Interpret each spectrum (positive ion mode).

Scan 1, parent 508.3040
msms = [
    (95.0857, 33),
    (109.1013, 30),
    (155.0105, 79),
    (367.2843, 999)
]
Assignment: The ion is C24H47NO8P+. (p = 1.00). RT = 1277 s.
Peak assignments: 155.0105 C3H8O5P+ | 367.2843 C22H39O4+

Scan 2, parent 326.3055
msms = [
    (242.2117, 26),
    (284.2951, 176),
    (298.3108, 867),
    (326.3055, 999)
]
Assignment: The ion is C20H40NO2+. (p = 1.00). RT = 1273 s.
Peak assignments: 284.2951 C18H38NO+ | 298.3108 C19H40NO+ | 326.3055 C20H40NO2+ (precursor)

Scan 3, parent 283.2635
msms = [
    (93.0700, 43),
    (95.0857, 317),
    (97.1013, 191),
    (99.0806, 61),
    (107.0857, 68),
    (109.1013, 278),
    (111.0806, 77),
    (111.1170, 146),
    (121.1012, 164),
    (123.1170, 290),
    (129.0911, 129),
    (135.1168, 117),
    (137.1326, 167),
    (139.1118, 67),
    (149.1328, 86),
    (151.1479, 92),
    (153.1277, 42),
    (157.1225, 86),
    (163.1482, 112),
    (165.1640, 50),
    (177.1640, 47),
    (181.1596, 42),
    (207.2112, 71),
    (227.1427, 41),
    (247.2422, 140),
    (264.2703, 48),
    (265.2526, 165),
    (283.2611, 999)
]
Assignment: Level 3: C18H34O2 | [M+H]+ | FA 18:1 or isomer. RT = 1270 s.
Peak assignments: 95.0857 C7H11+ | 97.1013 C7H13+ | 107.0857 C8H11+ | 109.1013 C8H13+ | 111.0806 C7H11O+ | 111.1170 C8H15+ | 121.1012 C9H13+ | 123.1170 C9H15+ | 129.0911 C7H13O2+ | 135.1168 C10H15+ | 137.1326 C10H17+ | 139.1118 C9H15O+ | 149.1328 C11H17+ | 151.1479 C11H19+ | 153.1277 C10H17O+ | 165.1640 C12H21+ | 181.1596 C12H21O+ | 247.2422 C18H31+ | 265.2526 C18H33O+ | 283.2611 C18H35O2+ (precursor)

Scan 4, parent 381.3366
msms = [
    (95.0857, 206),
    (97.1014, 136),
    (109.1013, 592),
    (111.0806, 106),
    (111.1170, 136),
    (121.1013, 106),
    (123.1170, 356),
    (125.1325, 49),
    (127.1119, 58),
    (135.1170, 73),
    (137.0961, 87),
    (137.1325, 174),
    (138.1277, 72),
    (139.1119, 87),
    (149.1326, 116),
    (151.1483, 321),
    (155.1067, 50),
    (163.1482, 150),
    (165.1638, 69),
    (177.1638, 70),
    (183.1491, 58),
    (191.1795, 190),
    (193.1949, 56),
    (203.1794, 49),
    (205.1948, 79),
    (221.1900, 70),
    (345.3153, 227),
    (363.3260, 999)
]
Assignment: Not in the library, but it fragments like FA 22:1 offset by +42.0106 = +C2H2O. So [M+H]+ of C24H44O3. The link is tentative. RT = 1269 s.
Peak assignments: 95.0857 C7H11+ | 97.1014 C7H13+ | 109.1013 C8H13+ | 111.0806 C7H11O+ | 111.1170 C8H15+ | 121.1013 C9H13+ | 123.1170 C9H15+ | 125.1325 C9H17+ | 127.1119 C8H15O+ | 135.1170 C10H15+ | 137.0961 C9H13O+ | 137.1325 C10H17+ | 139.1119 C9H15O+ | 149.1326 C11H17+ | 151.1483 C11H19+ | 155.1067 C9H15O2+ | 163.1482 C12H19+ | 165.1638 C12H21+ | 177.1638 C13H21+ | 191.1795 C14H23+ | 205.1948 C15H25+ | 221.1900 C15H25O+ | 345.3153 C24H41O+ | 363.3260 C24H43O2+

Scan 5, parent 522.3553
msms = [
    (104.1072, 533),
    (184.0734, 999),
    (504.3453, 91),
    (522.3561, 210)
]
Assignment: Lipid: LPC 18:1 (C26H52NO7P, [M+H]+). RT = 1284 s.
Peak assignments: 104.1072 C5H14NO+ | 184.0734 C5H15NO4P+ | 504.3453 C26H51NO6P+ | 522.3561 C26H53NO7P+ (precursor)

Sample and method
Species: Homo sapiens
Acquired on: LTQ Orbitrap Velos
Method: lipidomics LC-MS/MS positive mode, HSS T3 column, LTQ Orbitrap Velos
Time: 12 h
Treatment: icMERS-CoV infection
Material: primary human airway epithelial cells
Dataset: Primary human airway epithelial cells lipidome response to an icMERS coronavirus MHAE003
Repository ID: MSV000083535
